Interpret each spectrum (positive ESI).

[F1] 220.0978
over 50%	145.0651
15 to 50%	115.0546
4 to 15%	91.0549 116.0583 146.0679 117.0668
Ion formula C12H14NO3+; adduct and structure open. RT = 4.0 min.
Peak formulas, by exact mass: m/z 145.0651 C10H9O+ | m/z 115.0546 C9H7+ | m/z 91.0549 C7H7+

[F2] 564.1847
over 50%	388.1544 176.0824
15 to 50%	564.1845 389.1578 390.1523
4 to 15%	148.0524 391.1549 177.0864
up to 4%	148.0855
Likely formula C25H30ClN5O8 ([M+H]+, ion C25H31ClN5O8+). RT = 2.4 min.
Peak formulas, by exact mass: m/z 564.1845 C25H31ClN5O8+ precursor | m/z 388.1544 C19H23ClN5O2+ | m/z 176.0824 C9H10N3O+ | m/z 148.0524 C6H11ClNO+
Structure candidates for C25H30ClN5O8 [M+H]+, most likely first: O=C(O)C1OC(Oc2ccc(N3CCN(CCCn4nc5ccccn5c4=O)CC3)cc2Cl)C(O)C(O)C1O (in silico) (0.21) | none of these (0.79)

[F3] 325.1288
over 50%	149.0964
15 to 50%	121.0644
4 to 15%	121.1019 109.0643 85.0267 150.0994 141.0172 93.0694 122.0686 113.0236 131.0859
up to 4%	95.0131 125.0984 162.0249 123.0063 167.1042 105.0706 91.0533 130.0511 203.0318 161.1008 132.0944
Ion formula C16H21O7+; adduct and structure open. RT = 3.0 min.
Peak formulas, by exact mass: m/z 149.0964 C10H13O+ | m/z 131.0859 C10H11+ | m/z 121.1019 C9H13+ | m/z 121.0644 C8H9O+ | m/z 113.0236 C5H5O3+ | m/z 109.0643 C7H9O+ | m/z 93.0694 C7H9+

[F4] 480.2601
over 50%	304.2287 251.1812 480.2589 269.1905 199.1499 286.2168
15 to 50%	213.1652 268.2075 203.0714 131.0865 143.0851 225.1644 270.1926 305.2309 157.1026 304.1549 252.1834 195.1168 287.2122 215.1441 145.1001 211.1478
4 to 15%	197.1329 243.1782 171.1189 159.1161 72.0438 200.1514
Likely formula C25H37NO8 ([M+H]+, ion C25H38NO8+). RT = 3.1 min.
Peak formulas, by exact mass: m/z 480.2589 C25H38NO8+ precursor | m/z 304.2287 C19H30NO2+ | m/z 304.1549 C17H22NO4+ | m/z 286.2168 C19H28NO+ | m/z 269.1905 C19H25O+ | m/z 268.2075 C19H26N+ | m/z 225.1644 C17H21+ | m/z 215.1441 C15H19O+ | m/z 211.1478 C16H19+ | m/z 203.0714 C12H11O3+ | m/z 197.1329 C15H17+ | m/z 195.1168 C15H15+ | m/z 159.1161 C12H15+ | m/z 143.0851 C11H11+ | m/z 131.0865 C10H11+ | m/z 72.0438 C3H6NO+

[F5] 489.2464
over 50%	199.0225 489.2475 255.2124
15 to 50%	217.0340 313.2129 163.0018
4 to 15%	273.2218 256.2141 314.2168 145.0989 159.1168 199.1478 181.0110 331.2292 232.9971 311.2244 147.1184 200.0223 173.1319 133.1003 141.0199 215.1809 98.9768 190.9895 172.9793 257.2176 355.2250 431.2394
[M+Na]+ of C25H38O8: Androsterone glucuronide, CC12CCC3C(CCC4CC(OC5OC(C(=O)O)C(O)C(O)C5O)CCC43C)C1CCC2=O, or an isomer much like it. RT = 4.9 min.
Peak formulas, by exact mass: m/z 489.2475 C25H38NaO8+ precursor | m/z 431.2394 C23H36NaO6+ | m/z 355.2250 C21H32NaO3+ | m/z 313.2129 C19H30NaO2+ | m/z 273.2218 C19H29O+ | m/z 217.0340 C8H9O7+ | m/z 199.1478 C15H19+ | m/z 199.0225 C6H8NaO6+ | m/z 181.0110 C6H6NaO5+ | m/z 173.1319 C13H17+ | m/z 159.1168 C12H15+
Structure candidates for C25H38O8 [M+Na]+, most likely first: Androsterone glucuronide, CC12CCC3C(CCC4CC(OC5OC(C(=O)O)C(O)C(O)C5O)CCC43C)C1CCC2=O (0.44) | 5alpha-dihydrotestosterone 17-O-(beta-glucuronate), CC12CCC(=O)CC1CCC1C2CCC2(C)C(OC3OC(C(=O)O)C(O)C(O)C3O)CCC12 (0.06) | none of these (0.50)

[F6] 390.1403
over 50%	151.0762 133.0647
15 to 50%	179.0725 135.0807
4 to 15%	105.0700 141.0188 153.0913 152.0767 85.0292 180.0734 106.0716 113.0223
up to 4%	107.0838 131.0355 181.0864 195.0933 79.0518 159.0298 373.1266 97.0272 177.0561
Likely formula C16H20O10 ([M+NH4]+, ion C16H24NO10+). RT = 2.9 min.
Peak formulas, by exact mass: m/z 179.0725 C13H9N+• | m/z 153.0913 C9H13O2+ | m/z 151.0762 C9H11O2+ | m/z 141.0188 C6H5O4+ | m/z 135.0807 C9H11O+ | m/z 133.0647 C9H9O+ | m/z 105.0700 C8H9+ | m/z 85.0292 C4H5O2+

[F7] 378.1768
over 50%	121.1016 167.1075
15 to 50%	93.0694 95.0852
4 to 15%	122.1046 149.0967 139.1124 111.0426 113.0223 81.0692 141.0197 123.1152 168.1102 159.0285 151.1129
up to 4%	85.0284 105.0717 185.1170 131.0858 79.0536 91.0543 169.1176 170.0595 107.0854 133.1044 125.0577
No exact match. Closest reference: [(2S,3R,4S,5S,6R)-3,4,5-trihydroxy-6-(hydroxymethyl)oxan-2-yl] (2E,6E)-8-hydroxy-2,6-dimethylocta-2,6-dienoate, CC(=CCO)CCC=C(C)C(=O)OC1OC(CO)C(O)C(O)C1O ([M+NH4]+ 364.1966), shifted by +13.9793 (+O -H2). That gives C16H24O9 ([M+NH4]+). Probably CH2 oxidized to a carbonyl; the site is not known. Treat the relationship as a lead only. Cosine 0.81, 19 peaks. RT = 3.4 min.
Peak formulas, by exact mass: m/z 185.1170 C10H17O3+ | m/z 167.1075 C10H15O2+ | m/z 159.0285 C6H7O5+ | m/z 149.0967 C10H13O+ | m/z 139.1124 C9H15O+ | m/z 131.0858 C10H11+ | m/z 121.1016 C9H13+ | m/z 107.0854 C8H11+ | m/z 95.0852 C7H11+ | m/z 93.0694 C7H9+ | m/z 91.0543 C7H7+ | m/z 85.0284 C4H5O2+ | m/z 81.0692 C6H9+ | m/z 79.0536 C6H7+

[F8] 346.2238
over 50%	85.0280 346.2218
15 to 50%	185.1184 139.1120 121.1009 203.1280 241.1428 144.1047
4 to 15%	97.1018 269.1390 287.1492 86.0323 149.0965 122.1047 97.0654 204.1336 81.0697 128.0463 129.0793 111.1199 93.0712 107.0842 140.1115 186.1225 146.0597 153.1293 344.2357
Ion formula C17H32NO6+; adduct and structure open. RT = 3.5 min.
Peak formulas, by exact mass: m/z 346.2218 C17H32NO6+ precursor | m/z 287.1492 C14H23O6+ | m/z 269.1390 C14H21O5+ | m/z 241.1428 C13H21O4+ | m/z 203.1280 C10H19O4+ | m/z 185.1184 C10H17O3+ | m/z 149.0965 C10H13O+ | m/z 146.0597 C9H8NO+ | m/z 139.1120 C9H15O+ | m/z 121.1009 C9H13+ | m/z 97.1018 C7H13+ | m/z 97.0654 C6H9O+ | m/z 85.0280 C4H5O2+ | m/z 81.0697 C6H9+

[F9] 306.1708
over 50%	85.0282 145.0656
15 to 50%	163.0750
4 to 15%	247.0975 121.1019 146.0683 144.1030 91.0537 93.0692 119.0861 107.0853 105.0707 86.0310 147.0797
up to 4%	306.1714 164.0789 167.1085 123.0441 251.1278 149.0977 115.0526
Ion formula C17H24NO4+; adduct and structure open. RT = 3.8 min.
Peak formulas, by exact mass: m/z 306.1714 C17H24NO4+ precursor | m/z 247.0975 C14H15O4+ | m/z 163.0750 C10H11O2+ | m/z 147.0797 C10H11O+ | m/z 145.0656 C10H9O+ | m/z 144.1030 C7H14NO2+ | m/z 121.1019 C9H13+ | m/z 119.0861 C9H11+ | m/z 107.0853 C8H11+ | m/z 105.0707 C8H9+ | m/z 93.0692 C7H9+ | m/z 91.0537 C7H7+ | m/z 85.0282 C4H5O2+

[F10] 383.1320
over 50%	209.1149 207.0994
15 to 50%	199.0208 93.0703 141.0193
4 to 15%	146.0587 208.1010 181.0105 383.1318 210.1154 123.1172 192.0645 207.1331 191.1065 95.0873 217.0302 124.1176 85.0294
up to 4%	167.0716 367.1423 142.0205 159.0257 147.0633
Likely formula C16H24O9 ([M+Na]+, ion C16H24NaO9+). RT = 2.7 min.
Peak formulas, by exact mass: m/z 383.1318 C16H24NaO9+ precursor | m/z 209.1149 C10H18NaO3+ | m/z 207.0994 C10H16NaO3+ | m/z 199.0208 C6H8NaO6+ | m/z 191.1065 C12H15O2+ | m/z 181.0105 C6H6NaO5+ | m/z 141.0193 C6H5O4+ | m/z 123.1172 C9H15+ | m/z 93.0703 C7H9+ | m/z 85.0294 C4H5O2+

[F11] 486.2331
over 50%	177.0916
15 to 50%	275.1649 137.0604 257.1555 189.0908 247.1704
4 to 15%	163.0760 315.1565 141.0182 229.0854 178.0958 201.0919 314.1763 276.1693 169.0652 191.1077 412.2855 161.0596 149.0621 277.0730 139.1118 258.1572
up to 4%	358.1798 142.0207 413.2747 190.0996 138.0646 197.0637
Likely formula C23H32O10 ([M+NH4]+, ion C23H36NO10+). RT = 4.4 min.
Peak formulas, by exact mass: m/z 275.1649 C17H23O3+ | m/z 247.1704 C16H23O2+ | m/z 229.0854 C14H13O3+ | m/z 201.0919 C13H13O2+ | m/z 191.1077 C12H15O2+ | m/z 189.0908 C12H13O2+ | m/z 177.0916 C11H13O2+ | m/z 169.0652 C12H9O+ | m/z 163.0760 C10H11O2+ | m/z 161.0596 C10H9O2+ | m/z 141.0182 C6H5O4+ | m/z 139.1118 C9H15O+ | m/z 137.0604 C8H9O2+

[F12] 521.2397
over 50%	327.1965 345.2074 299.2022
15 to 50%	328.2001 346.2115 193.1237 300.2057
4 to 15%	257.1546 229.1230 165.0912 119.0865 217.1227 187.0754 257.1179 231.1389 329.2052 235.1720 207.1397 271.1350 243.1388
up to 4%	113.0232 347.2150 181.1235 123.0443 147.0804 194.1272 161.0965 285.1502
Likely formula C27H36O10 ([M+H]+, ion C27H37O10+). RT = 5.8 min.
Peak formulas, by exact mass: m/z 345.2074 C21H29O4+ | m/z 327.1965 C21H27O3+ | m/z 257.1546 C17H21O2+ | m/z 257.1179 C16H17O3+ | m/z 243.1388 C16H19O2+ | m/z 231.1389 C15H19O2+ | m/z 229.1230 C15H17O2+ | m/z 217.1227 C14H17O2+ | m/z 187.0754 C12H11O2+ | m/z 165.0912 C10H13O2+ | m/z 119.0865 C9H11+
Structure candidates for C27H36O10 [M+H]+, most likely first: CCCCCc1cc(O)c2c(c1)OC(C)(C)C1CCC(C(=O)OC3OC(C(=O)O)C(O)C(O)C3O)=CC21 (0.42) | CCCCCc1cc(OC2OC(C(=O)O)C(O)C(O)C2O)c2c(c1)OC(C)(C)C1CCC(C(=O)O)=CC21 (0.05) | none of these (0.53)

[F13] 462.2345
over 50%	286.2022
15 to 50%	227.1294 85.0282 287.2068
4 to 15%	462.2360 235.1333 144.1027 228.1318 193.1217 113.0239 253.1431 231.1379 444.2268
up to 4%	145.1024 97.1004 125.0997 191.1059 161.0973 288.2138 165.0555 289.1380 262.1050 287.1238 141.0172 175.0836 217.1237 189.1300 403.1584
Ion formula C21H36NO10+; adduct and structure open. RT = 3.3 min.
Peak formulas, by exact mass: m/z 462.2360 C21H36NO10+ precursor | m/z 286.2022 C15H28NO4+ | m/z 253.1431 C14H21O4+ | m/z 235.1333 C14H19O3+ | m/z 231.1379 C15H19O2+ | m/z 193.1217 C12H17O2+ | m/z 144.1027 C7H14NO2+ | m/z 113.0239 C5H5O3+ | m/z 85.0282 C4H5O2+

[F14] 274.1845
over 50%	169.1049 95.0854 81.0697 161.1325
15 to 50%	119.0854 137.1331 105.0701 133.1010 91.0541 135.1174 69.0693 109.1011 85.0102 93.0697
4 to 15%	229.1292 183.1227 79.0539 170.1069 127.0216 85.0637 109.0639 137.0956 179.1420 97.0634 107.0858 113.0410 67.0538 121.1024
Best ion formula, uncertain: C14H28NO2S+. RT = 4.7 min.
Peak formulas, by exact mass: m/z 169.1049 C10H17S+ | m/z 161.1325 C12H17+ | m/z 137.1331 C10H17+ | m/z 137.0956 C9H13O+ | m/z 135.1174 C10H15+ | m/z 133.1010 C10H13+ | m/z 127.0216 C6H7OS+ | m/z 119.0854 C9H11+ | m/z 109.1011 C8H13+ | m/z 107.0858 C8H11+ | m/z 105.0701 C8H9+ | m/z 95.0854 C7H11+ | m/z 93.0697 C7H9+ | m/z 91.0541 C7H7+ | m/z 85.0102 C4H5S+ | m/z 81.0697 C6H9+ | m/z 79.0539 C6H7+ | m/z 69.0693 C5H9+ | m/z 67.0538 C5H7+

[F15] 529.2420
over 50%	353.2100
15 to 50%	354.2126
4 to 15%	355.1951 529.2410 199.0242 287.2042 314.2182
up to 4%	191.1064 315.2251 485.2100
Likely formula C27H38O9 ([M+Na]+, ion C27H38NaO9+). RT = 5.5 min.
Peak formulas, by exact mass: m/z 529.2410 C27H38NaO9+ precursor | m/z 353.2100 C21H30NaO3+ | m/z 199.0242 C8H7O6+
Structure candidates for C27H38O9 [M+Na]+, most likely first: 11-Hydroxyprogesterone 11-glucuronide, CC(=O)C1CCC2C3CCC4=CC(=O)CCC4(C)C3C(OC3OC(C(=O)O)C(O)C(O)C3O)CC12C (0.18) | none of these (0.82)

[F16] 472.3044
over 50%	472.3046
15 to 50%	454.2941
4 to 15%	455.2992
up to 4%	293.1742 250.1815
Ion formula C26H43NNaO5+; adduct and structure open. RT = 5.0 min.
Peak formulas, by exact mass: m/z 472.3046 C26H43NNaO5+ precursor | m/z 454.2941 C26H41NNaO4+ | m/z 293.1742 C17H25O4+ | m/z 250.1815 C15H24NO2+

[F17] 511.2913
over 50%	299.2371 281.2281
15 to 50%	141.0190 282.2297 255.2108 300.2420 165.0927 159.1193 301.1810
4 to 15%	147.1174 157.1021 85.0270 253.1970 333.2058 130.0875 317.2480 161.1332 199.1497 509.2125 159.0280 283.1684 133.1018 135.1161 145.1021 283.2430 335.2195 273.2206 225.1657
Likely formula C27H42O9 ([M+H]+, ion C27H43O9+). Likely class: Steroids and steroid derivatives. RT = 4.6 min.
Peak formulas, by exact mass: m/z 333.2058 C20H29O4+ | m/z 317.2480 C21H33O2+ | m/z 301.1810 C19H25O3+ | m/z 299.2371 C21H31O+ | m/z 283.2430 C21H31+ | m/z 273.2206 C19H29O+ | m/z 255.2108 C19H27+ | m/z 161.1332 C12H17+ | m/z 157.1021 C12H13+ | m/z 147.1174 C11H15+ | m/z 145.1021 C11H13+ | m/z 141.0190 C6H5O4+ | m/z 135.1161 C10H15+ | m/z 133.1018 C10H13+

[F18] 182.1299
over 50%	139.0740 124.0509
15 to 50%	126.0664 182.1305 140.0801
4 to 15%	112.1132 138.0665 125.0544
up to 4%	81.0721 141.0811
Likely formula C9H15N3O ([M+H]+, ion C9H16N3O+). RT = 2.9 min.
Peak formulas, by exact mass: m/z 182.1305 C9H16N3O+ precursor | m/z 139.0740 C6H9N3O+• | m/z 138.0665 C6H8N3O+ | m/z 126.0664 C5H8N3O+ | m/z 124.0509 C5H6N3O+

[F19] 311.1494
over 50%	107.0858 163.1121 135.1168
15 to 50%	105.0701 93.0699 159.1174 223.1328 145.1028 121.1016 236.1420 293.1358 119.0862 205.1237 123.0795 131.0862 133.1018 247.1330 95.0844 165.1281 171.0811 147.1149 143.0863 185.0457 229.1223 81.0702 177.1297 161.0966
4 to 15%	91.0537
Ion formula C16H23O6+; adduct and structure open. RT = 3.6 min.
Peak formulas, by exact mass: m/z 247.1330 C15H19O3+ | m/z 236.1420 C14H20O3+• | m/z 229.1223 C15H17O2+ | m/z 223.1328 C13H19O3+ | m/z 171.0811 C12H11O+ | m/z 165.1281 C11H17O+ | m/z 163.1121 C11H15O+ | m/z 161.0966 C11H13O+ | m/z 159.1174 C12H15+ | m/z 143.0863 C11H11+ | m/z 135.1168 C10H15+ | m/z 133.1018 C10H13+ | m/z 131.0862 C10H11+ | m/z 121.1016 C9H13+ | m/z 119.0862 C9H11+ | m/z 107.0858 C8H11+ | m/z 105.0701 C8H9+ | m/z 93.0699 C7H9+ | m/z 91.0537 C7H7+ | m/z 81.0702 C6H9+

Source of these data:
Source: Homo sapiens
Instrument: maXis
Preparation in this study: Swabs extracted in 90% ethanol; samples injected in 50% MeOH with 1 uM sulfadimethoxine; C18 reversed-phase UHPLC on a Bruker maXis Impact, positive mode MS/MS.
Clinical group: pregnant
Material: urine
Treatment: before probiotic supplement
Method: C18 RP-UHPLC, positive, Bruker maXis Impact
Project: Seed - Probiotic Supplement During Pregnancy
